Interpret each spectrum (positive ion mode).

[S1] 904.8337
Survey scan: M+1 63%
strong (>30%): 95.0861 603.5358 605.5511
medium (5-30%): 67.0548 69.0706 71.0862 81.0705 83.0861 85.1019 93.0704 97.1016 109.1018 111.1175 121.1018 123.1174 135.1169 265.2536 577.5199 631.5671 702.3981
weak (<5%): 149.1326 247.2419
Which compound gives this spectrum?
Lipid: TG 54:2 (C57H106O6, [M+NH4]+). Sum composition; the individual chains are not resolved. Retention 15.6 min.
Peaks: 67.0548 C5H7+; 69.0706 C5H9+; 71.0862 C5H11+; 81.0705 C6H9+; 83.0861 C6H11+; 85.1019 C6H13+; 93.0704 C7H9+; 95.0861 C7H11+; 97.1016 C7H13+; 109.1018 C8H13+; 111.1175 C8H15+; 121.1018 C9H13+; 123.1174 C9H15+; 135.1169 C10H15+; 149.1326 C11H17+; 265.2536 C18H33O+; 577.5199 C37H69O4+; 603.5358 C39H71O4+; 605.5511 C39H73O4+; 631.5671 C41H75O4+

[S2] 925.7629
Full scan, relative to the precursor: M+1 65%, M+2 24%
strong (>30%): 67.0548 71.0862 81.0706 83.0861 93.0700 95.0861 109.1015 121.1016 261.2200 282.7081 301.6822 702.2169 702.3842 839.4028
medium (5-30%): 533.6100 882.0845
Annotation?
Best ion formula, uncertain: C57H106KO6+. Retention 15.6 min.
Peaks: 67.0548 C5H7+; 71.0862 C5H11+; 81.0706 C6H9+; 83.0861 C6H11+; 93.0700 C7H9+; 95.0861 C7H11+; 109.1015 C8H13+; 121.1016 C9H13+

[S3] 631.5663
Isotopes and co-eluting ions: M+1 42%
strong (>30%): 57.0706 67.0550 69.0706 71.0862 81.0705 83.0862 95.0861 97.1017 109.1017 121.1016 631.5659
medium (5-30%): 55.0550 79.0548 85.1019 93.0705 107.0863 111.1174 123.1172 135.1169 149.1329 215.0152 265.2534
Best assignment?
Composition C41H75O4+; not identified further. Class: Glycerolipids. Confidence 0.99. Retention 15.7 min.
Peaks: 55.0550 C4H7+; 57.0706 C4H9+; 67.0550 C5H7+; 69.0706 C5H9+; 71.0862 C5H11+; 79.0548 C6H7+; 81.0705 C6H9+; 83.0862 C6H11+; 85.1019 C6H13+; 93.0705 C7H9+; 95.0861 C7H11+; 97.1017 C7H13+; 107.0863 C8H11+; 109.1017 C8H13+; 111.1174 C8H15+; 121.1016 C9H13+; 123.1172 C9H15+; 135.1169 C10H15+; 149.1329 C11H17+; 265.2534 C18H33O+; 631.5659 C41H75O4+ precursor

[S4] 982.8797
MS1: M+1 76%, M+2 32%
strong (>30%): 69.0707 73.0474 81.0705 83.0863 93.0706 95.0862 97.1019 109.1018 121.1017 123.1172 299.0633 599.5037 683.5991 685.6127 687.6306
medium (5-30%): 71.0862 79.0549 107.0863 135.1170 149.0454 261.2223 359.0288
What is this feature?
[M+NH4]+ of TG 60:5, C63H112O6 (rule-based lipid annotation). Retention 15.7 min.
Peaks: 69.0707 C5H9+; 71.0862 C5H11+; 79.0549 C6H7+; 81.0705 C6H9+; 83.0863 C6H11+; 93.0706 C7H9+; 95.0862 C7H11+; 97.1019 C7H13+; 107.0863 C8H11+; 109.1018 C8H13+; 121.1017 C9H13+; 123.1172 C9H15+; 135.1170 C10H15+; 149.0454 C5H9O5+; 261.2223 C18H29O+; 599.5037 C39H67O4+; 683.5991 C45H79O4+; 685.6127 C45H81O4+; 687.6306 C45H83O4+

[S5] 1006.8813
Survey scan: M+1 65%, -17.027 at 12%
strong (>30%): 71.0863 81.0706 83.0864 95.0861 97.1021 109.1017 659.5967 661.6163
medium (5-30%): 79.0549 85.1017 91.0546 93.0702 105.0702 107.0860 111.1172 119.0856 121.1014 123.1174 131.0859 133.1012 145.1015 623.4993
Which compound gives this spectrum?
Best ion formula, uncertain: C65H116NO6+. Retention 15.7 min.
Peaks: 71.0863 C5H11+; 79.0549 C6H7+; 81.0706 C6H9+; 83.0864 C6H11+; 85.1017 C6H13+; 91.0546 C7H7+; 93.0702 C7H9+; 95.0861 C7H11+; 97.1021 C7H13+; 105.0702 C8H9+; 107.0860 C8H11+; 109.1017 C8H13+; 111.1172 C8H15+; 119.0856 C9H11+; 121.1014 C9H13+; 123.1174 C9H15+; 131.0859 C10H11+; 133.1012 C10H13+; 145.1015 C11H13+; 661.6163 C43H81O4+

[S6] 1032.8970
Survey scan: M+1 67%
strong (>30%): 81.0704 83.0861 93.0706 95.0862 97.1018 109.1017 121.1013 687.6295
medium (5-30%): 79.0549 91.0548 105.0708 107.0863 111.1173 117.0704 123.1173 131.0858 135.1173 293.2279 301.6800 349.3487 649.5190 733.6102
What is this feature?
Best ion formula, uncertain: C67H118NO6+. Retention 15.7 min.
Peaks: 79.0549 C6H7+; 81.0704 C6H9+; 83.0861 C6H11+; 91.0548 C7H7+; 93.0706 C7H9+; 95.0862 C7H11+; 97.1018 C7H13+; 105.0708 C8H9+; 107.0863 C8H11+; 109.1017 C8H13+; 111.1173 C8H15+; 117.0704 C9H9+; 121.1013 C9H13+; 123.1173 C9H15+; 131.0858 C10H11+; 135.1173 C10H15+; 293.2279 C22H29+; 349.3487 C24H45O+; 649.5190 C43H69O4+; 687.6295 C45H83O4+

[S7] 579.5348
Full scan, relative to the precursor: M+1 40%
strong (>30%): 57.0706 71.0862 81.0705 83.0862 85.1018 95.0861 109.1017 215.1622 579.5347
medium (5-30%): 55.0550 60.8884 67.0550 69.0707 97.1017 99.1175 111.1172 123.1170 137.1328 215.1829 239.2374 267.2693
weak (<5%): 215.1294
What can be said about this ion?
Composition C37H71O4+; not identified further. Class: Glycerolipids. Confidence 1.00. Retention 15.7 min.
Peaks: 55.0550 C4H7+; 57.0706 C4H9+; 67.0550 C5H7+; 69.0707 C5H9+; 71.0862 C5H11+; 81.0705 C6H9+; 83.0862 C6H11+; 85.1018 C6H13+; 95.0861 C7H11+; 97.1017 C7H13+; 99.1175 C7H15+; 109.1017 C8H13+; 111.1172 C8H15+; 123.1170 C9H15+; 137.1328 C10H17+; 215.1294 C11H19O4+; 239.2374 C16H31O+; 267.2693 C18H35O+; 579.5347 C37H71O4+ precursor

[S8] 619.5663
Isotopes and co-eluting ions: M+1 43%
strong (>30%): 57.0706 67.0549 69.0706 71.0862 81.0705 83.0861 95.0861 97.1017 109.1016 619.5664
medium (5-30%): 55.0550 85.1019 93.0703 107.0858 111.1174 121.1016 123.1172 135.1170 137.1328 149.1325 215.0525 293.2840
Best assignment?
Composition C40H75O4+; not identified further. Confidence 0.96. Retention 15.8 min.
Peaks: 55.0550 C4H7+; 57.0706 C4H9+; 67.0549 C5H7+; 69.0706 C5H9+; 71.0862 C5H11+; 81.0705 C6H9+; 83.0861 C6H11+; 85.1019 C6H13+; 93.0703 C7H9+; 95.0861 C7H11+; 97.1017 C7H13+; 107.0858 C8H11+; 109.1016 C8H13+; 111.1174 C8H15+; 121.1016 C9H13+; 123.1172 C9H15+; 135.1170 C10H15+; 137.1328 C10H17+; 149.1325 C11H17+; 293.2840 C20H37O+; 619.5664 C40H75O4+ precursor

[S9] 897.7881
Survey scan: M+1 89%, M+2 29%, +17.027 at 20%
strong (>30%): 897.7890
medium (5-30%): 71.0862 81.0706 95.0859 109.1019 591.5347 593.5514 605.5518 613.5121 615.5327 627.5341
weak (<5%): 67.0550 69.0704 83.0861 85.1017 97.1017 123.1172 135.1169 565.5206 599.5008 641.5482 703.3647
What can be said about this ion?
Best ion formula, uncertain: C56H106NaO6+. Retention 15.8 min.
Peaks: 67.0550 C5H7+; 69.0704 C5H9+; 71.0862 C5H11+; 81.0706 C6H9+; 83.0861 C6H11+; 85.1017 C6H13+; 95.0859 C7H11+; 97.1017 C7H13+; 109.1019 C8H13+; 123.1172 C9H15+; 135.1169 C10H15+; 599.5008 C37H68NaO4+; 615.5327 C38H72NaO4+; 627.5341 C39H72NaO4+; 641.5482 C40H74NaO4+; 897.7890 C56H106NaO6+ precursor

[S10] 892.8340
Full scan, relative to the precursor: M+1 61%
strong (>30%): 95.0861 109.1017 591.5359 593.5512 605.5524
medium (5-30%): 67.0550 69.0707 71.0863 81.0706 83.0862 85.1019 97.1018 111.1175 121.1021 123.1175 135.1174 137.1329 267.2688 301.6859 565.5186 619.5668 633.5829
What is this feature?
Level 3: TG 53:1 | C56H106O6 | [M+NH4]+. Only the total of carbons and double bonds is known. Retention 15.8 min.
Peaks: 67.0550 C5H7+; 69.0707 C5H9+; 71.0863 C5H11+; 81.0706 C6H9+; 83.0862 C6H11+; 85.1019 C6H13+; 95.0861 C7H11+; 97.1018 C7H13+; 109.1017 C8H13+; 111.1175 C8H15+; 121.1021 C9H13+; 123.1175 C9H15+; 135.1174 C10H15+; 137.1329 C10H17+; 267.2688 C18H35O+; 591.5359 C38H71O4+; 593.5512 C38H73O4+; 605.5524 C39H73O4+; 619.5668 C40H75O4+; 633.5829 C41H77O4+

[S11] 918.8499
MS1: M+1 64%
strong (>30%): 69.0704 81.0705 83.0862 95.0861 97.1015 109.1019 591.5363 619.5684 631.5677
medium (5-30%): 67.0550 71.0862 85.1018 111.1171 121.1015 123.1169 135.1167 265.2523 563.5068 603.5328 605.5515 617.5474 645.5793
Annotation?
triacylglycerol; TG 55:2; C58H108O6; [M+NH4]+. Sum composition; the individual chains are not resolved. Retention 15.8 min.
Peaks: 67.0550 C5H7+; 69.0704 C5H9+; 71.0862 C5H11+; 81.0705 C6H9+; 83.0862 C6H11+; 85.1018 C6H13+; 95.0861 C7H11+; 97.1015 C7H13+; 109.1019 C8H13+; 111.1171 C8H15+; 121.1015 C9H13+; 123.1169 C9H15+; 135.1167 C10H15+; 563.5068 C36H67O4+; 591.5363 C38H71O4+; 605.5515 C39H73O4+; 619.5684 C40H75O4+; 631.5677 C41H75O4+

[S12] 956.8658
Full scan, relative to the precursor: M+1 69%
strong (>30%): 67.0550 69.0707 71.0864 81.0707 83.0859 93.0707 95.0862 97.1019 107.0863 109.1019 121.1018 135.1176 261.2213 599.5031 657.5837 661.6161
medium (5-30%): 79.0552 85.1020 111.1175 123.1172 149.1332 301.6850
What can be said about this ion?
Level 3: TG 58:4 | C61H110O6 | [M+NH4]+. Sum composition; the individual chains are not resolved. Retention 15.8 min.
Peaks: 67.0550 C5H7+; 69.0707 C5H9+; 71.0864 C5H11+; 79.0552 C6H7+; 81.0707 C6H9+; 83.0859 C6H11+; 85.1020 C6H13+; 93.0707 C7H9+; 95.0862 C7H11+; 97.1019 C7H13+; 107.0863 C8H11+; 109.1019 C8H13+; 111.1175 C8H15+; 121.1018 C9H13+; 123.1172 C9H15+; 135.1176 C10H15+; 149.1332 C11H17+; 261.2213 C18H29O+; 599.5031 C39H67O4+; 657.5837 C43H77O4+; 661.6161 C43H81O4+

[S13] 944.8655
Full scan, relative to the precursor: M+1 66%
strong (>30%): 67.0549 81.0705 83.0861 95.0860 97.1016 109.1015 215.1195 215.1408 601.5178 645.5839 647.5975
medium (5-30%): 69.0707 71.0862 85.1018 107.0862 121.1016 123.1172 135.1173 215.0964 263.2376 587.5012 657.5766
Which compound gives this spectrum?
triacylglycerol; TG 57:3; C60H110O6; [M+NH4]+. Retention 15.9 min.
Peaks: 67.0549 C5H7+; 69.0707 C5H9+; 71.0862 C5H11+; 81.0705 C6H9+; 83.0861 C6H11+; 85.1018 C6H13+; 95.0860 C7H11+; 97.1016 C7H13+; 107.0862 C8H11+; 109.1015 C8H13+; 121.1016 C9H13+; 123.1172 C9H15+; 135.1173 C10H15+; 263.2376 C18H31O+; 645.5839 C42H77O4+; 647.5975 C42H79O4+

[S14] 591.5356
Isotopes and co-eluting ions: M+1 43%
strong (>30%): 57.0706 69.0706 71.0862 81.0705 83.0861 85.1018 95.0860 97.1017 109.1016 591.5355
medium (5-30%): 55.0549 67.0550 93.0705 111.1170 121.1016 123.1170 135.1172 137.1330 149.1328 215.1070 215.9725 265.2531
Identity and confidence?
Composition C38H71O4+; not identified further. Class: Glycerolipids. Confidence 1.00. Retention 15.9 min.
Peaks: 55.0549 C4H7+; 57.0706 C4H9+; 67.0550 C5H7+; 69.0706 C5H9+; 71.0862 C5H11+; 81.0705 C6H9+; 83.0861 C6H11+; 85.1018 C6H13+; 93.0705 C7H9+; 95.0860 C7H11+; 97.1017 C7H13+; 109.1016 C8H13+; 111.1170 C8H15+; 121.1016 C9H13+; 123.1170 C9H15+; 135.1172 C10H15+; 137.1330 C10H17+; 149.1328 C11H17+; 265.2531 C18H33O+; 591.5355 C38H71O4+ precursor

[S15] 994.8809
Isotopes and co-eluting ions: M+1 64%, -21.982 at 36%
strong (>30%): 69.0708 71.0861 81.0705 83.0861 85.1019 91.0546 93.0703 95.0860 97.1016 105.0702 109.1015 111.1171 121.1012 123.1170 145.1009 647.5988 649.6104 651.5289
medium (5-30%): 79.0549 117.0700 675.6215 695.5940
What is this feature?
Composition C64H116NO6+; not identified further. Class: Glycerolipids. Confidence 0.99. Retention 15.9 min.
Peaks: 69.0708 C5H9+; 71.0861 C5H11+; 79.0549 C6H7+; 81.0705 C6H9+; 83.0861 C6H11+; 85.1019 C6H13+; 91.0546 C7H7+; 93.0703 C7H9+; 95.0860 C7H11+; 97.1016 C7H13+; 105.0702 C8H9+; 109.1015 C8H13+; 111.1171 C8H15+; 117.0700 C9H9+; 121.1012 C9H13+; 123.1170 C9H15+; 145.1009 C11H13+; 647.5988 C42H79O4+; 675.6215 C43H81NO4+•

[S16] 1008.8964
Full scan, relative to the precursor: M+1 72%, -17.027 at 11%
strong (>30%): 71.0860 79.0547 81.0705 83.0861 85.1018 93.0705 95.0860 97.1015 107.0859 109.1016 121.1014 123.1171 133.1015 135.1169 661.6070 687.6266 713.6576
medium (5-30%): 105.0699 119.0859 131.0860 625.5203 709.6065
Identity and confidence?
Composition C65H118NO6+; not identified further. Class: Glycerolipids. Confidence 0.99. Retention 15.9 min.
Peaks: 71.0860 C5H11+; 79.0547 C6H7+; 81.0705 C6H9+; 83.0861 C6H11+; 85.1018 C6H13+; 93.0705 C7H9+; 95.0860 C7H11+; 97.1015 C7H13+; 105.0699 C8H9+; 107.0859 C8H11+; 109.1016 C8H13+; 119.0859 C9H11+; 121.1014 C9H13+; 123.1171 C9H15+; 131.0860 C10H11+; 133.1015 C10H13+; 135.1169 C10H15+; 625.5203 C41H69O4+

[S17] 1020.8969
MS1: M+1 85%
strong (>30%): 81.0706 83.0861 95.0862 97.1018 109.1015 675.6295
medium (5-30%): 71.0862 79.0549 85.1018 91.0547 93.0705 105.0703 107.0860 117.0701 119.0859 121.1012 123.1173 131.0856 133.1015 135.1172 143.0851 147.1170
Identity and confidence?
C66H118NO6+; most likely C66H114O6 as [M+NH4]+. No structure assigned. Class: Glycerolipids. Confidence 0.97. Retention 15.9 min.
Peaks: 71.0862 C5H11+; 79.0549 C6H7+; 81.0706 C6H9+; 83.0861 C6H11+; 85.1018 C6H13+; 91.0547 C7H7+; 93.0705 C7H9+; 95.0862 C7H11+; 97.1018 C7H13+; 105.0703 C8H9+; 107.0860 C8H11+; 109.1015 C8H13+; 117.0701 C9H9+; 119.0859 C9H11+; 121.1012 C9H13+; 123.1173 C9H15+; 131.0856 C10H11+; 133.1015 C10H13+; 135.1172 C10H15+; 147.1170 C11H15+; 675.6295 C44H83O4+

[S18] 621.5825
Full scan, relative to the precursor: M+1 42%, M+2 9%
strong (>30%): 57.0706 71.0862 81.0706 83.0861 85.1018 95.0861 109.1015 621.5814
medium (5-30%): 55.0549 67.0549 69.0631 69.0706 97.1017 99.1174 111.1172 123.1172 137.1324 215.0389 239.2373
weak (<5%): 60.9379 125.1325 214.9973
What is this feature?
Composition C40H77O4+; not identified further. Class: Glycerolipids. Confidence 1.00. Retention 16.0 min.
Peaks: 55.0549 C4H7+; 57.0706 C4H9+; 67.0549 C5H7+; 69.0706 C5H9+; 71.0862 C5H11+; 81.0706 C6H9+; 83.0861 C6H11+; 85.1018 C6H13+; 95.0861 C7H11+; 97.1017 C7H13+; 99.1174 C7H15+; 109.1015 C8H13+; 111.1172 C8H15+; 123.1172 C9H15+; 125.1325 C9H17+; 137.1324 C10H17+; 239.2373 C16H31O+; 621.5814 C40H77O4+ precursor

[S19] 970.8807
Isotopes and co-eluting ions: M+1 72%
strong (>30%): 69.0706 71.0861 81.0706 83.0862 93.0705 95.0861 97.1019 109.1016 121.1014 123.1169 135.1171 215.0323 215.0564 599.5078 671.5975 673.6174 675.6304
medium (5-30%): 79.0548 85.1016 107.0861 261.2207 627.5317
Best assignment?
Lipid: TG 59:4 (C62H112O6, [M+NH4]+). Retention 16.0 min.
Peaks: 69.0706 C5H9+; 71.0861 C5H11+; 79.0548 C6H7+; 81.0706 C6H9+; 83.0862 C6H11+; 85.1016 C6H13+; 93.0705 C7H9+; 95.0861 C7H11+; 97.1019 C7H13+; 107.0861 C8H11+; 109.1016 C8H13+; 121.1014 C9H13+; 123.1169 C9H15+; 135.1171 C10H15+; 215.0564 C9H11O6+; 599.5078 C39H67O4+; 671.5975 C44H79O4+; 673.6174 C44H81O4+; 675.6304 C44H83O4+

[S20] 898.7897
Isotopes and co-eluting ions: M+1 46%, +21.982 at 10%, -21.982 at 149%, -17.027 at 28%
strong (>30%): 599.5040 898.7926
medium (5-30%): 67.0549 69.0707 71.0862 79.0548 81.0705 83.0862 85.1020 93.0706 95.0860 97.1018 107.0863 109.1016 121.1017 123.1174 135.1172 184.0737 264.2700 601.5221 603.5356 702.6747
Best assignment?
Composition C57H104NO6+; not identified further. Class: Glycerolipids. Confidence 1.00. Retention 16.0 min.
Peaks: 67.0549 C5H7+; 69.0707 C5H9+; 71.0862 C5H11+; 79.0548 C6H7+; 81.0705 C6H9+; 83.0862 C6H11+; 85.1020 C6H13+; 93.0706 C7H9+; 95.0860 C7H11+; 97.1018 C7H13+; 107.0863 C8H11+; 109.1016 C8H13+; 121.1017 C9H13+; 123.1174 C9H15+; 135.1172 C10H15+; 184.0737 C9H12O4+•; 264.2700 C18H34N+; 599.5040 C39H67O4+; 601.5221 C39H69O4+; 603.5356 C39H71O4+; 898.7926 C57H104NO6+ precursor

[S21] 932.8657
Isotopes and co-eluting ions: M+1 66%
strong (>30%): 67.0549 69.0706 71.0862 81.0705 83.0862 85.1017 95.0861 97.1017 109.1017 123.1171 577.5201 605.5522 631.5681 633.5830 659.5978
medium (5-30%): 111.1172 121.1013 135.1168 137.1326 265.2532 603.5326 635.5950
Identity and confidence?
triacylglycerol; TG 56:2; C59H110O6; [M+NH4]+. Retention 16.0 min.
Peaks: 67.0549 C5H7+; 69.0706 C5H9+; 71.0862 C5H11+; 81.0705 C6H9+; 83.0862 C6H11+; 85.1017 C6H13+; 95.0861 C7H11+; 97.1017 C7H13+; 109.1017 C8H13+; 111.1172 C8H15+; 121.1013 C9H13+; 123.1171 C9H15+; 135.1168 C10H15+; 137.1326 C10H17+; 265.2532 C18H33O+; 577.5201 C37H69O4+; 605.5522 C39H73O4+; 631.5681 C41H75O4+; 633.5830 C41H77O4+; 659.5978 C43H79O4+

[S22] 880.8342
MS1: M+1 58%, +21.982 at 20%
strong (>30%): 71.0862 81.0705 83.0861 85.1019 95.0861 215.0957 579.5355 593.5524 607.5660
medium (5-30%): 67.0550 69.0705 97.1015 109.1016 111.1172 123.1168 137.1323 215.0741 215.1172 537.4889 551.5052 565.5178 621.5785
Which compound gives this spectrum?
Composition C55H110NO6+; not identified further. Class: Glycerolipids. Confidence 1.00. Retention 16.0 min.
Peaks: 67.0550 C5H7+; 69.0705 C5H9+; 71.0862 C5H11+; 81.0705 C6H9+; 83.0861 C6H11+; 85.1019 C6H13+; 95.0861 C7H11+; 97.1015 C7H13+; 109.1016 C8H13+; 111.1172 C8H15+; 123.1168 C9H15+; 137.1323 C10H17+; 537.4889 C34H65O4+; 551.5052 C35H67O4+; 579.5355 C37H71O4+; 593.5524 C38H73O4+; 607.5660 C39H75O4+

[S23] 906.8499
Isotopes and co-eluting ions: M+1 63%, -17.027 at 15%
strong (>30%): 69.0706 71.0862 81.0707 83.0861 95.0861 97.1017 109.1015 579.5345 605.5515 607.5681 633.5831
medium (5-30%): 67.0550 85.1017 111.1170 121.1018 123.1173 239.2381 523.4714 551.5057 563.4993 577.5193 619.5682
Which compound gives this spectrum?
[M+NH4]+ of TG 54:1, C57H108O6 (rule-based lipid annotation). Only the total of carbons and double bonds is known. Retention 16.0 min.
Peaks: 67.0550 C5H7+; 69.0706 C5H9+; 71.0862 C5H11+; 81.0707 C6H9+; 83.0861 C6H11+; 85.1017 C6H13+; 95.0861 C7H11+; 97.1017 C7H13+; 109.1015 C8H13+; 111.1170 C8H15+; 121.1018 C9H13+; 123.1173 C9H15+; 239.2381 C16H31O+; 551.5057 C35H67O4+; 577.5193 C37H69O4+; 579.5345 C37H71O4+; 605.5515 C39H73O4+; 607.5681 C39H75O4+; 619.5682 C40H75O4+; 633.5831 C41H77O4+

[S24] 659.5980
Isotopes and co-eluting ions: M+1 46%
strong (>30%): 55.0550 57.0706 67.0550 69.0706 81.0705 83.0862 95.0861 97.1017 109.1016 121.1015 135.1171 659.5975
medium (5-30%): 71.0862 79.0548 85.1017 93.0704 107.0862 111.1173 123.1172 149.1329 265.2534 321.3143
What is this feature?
Composition C43H79O4+; not identified further. Class: Glycerolipids. Confidence 0.99. Retention 16.0 min.
Peaks: 55.0550 C4H7+; 57.0706 C4H9+; 67.0550 C5H7+; 69.0706 C5H9+; 71.0862 C5H11+; 79.0548 C6H7+; 81.0705 C6H9+; 83.0862 C6H11+; 85.1017 C6H13+; 93.0704 C7H9+; 95.0861 C7H11+; 97.1017 C7H13+; 107.0862 C8H11+; 109.1016 C8H13+; 111.1173 C8H15+; 121.1015 C9H13+; 123.1172 C9H15+; 135.1171 C10H15+; 149.1329 C11H17+; 265.2534 C18H33O+; 659.5975 C43H79O4+ precursor

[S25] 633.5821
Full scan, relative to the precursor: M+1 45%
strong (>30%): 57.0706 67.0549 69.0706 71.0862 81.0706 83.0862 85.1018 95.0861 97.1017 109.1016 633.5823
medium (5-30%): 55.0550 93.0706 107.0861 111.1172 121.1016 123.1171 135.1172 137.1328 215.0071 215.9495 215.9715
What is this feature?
Composition C41H77O4+; not identified further. Class: Glycerolipids. Confidence 0.93. Retention 16.1 min.
Peaks: 55.0550 C4H7+; 57.0706 C4H9+; 67.0549 C5H7+; 69.0706 C5H9+; 71.0862 C5H11+; 81.0706 C6H9+; 83.0862 C6H11+; 85.1018 C6H13+; 93.0706 C7H9+; 95.0861 C7H11+; 97.1017 C7H13+; 107.0861 C8H11+; 109.1016 C8H13+; 111.1172 C8H15+; 121.1016 C9H13+; 123.1171 C9H15+; 135.1172 C10H15+; 137.1328 C10H17+; 633.5823 C41H77O4+ precursor

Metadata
Organism or sample type: Danio rerio
MS platform: Thermo Q Exactive HF-X Orbitrap
Material: muscle
Method: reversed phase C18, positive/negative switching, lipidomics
Genotype: wild type
Time: 4 weeks
This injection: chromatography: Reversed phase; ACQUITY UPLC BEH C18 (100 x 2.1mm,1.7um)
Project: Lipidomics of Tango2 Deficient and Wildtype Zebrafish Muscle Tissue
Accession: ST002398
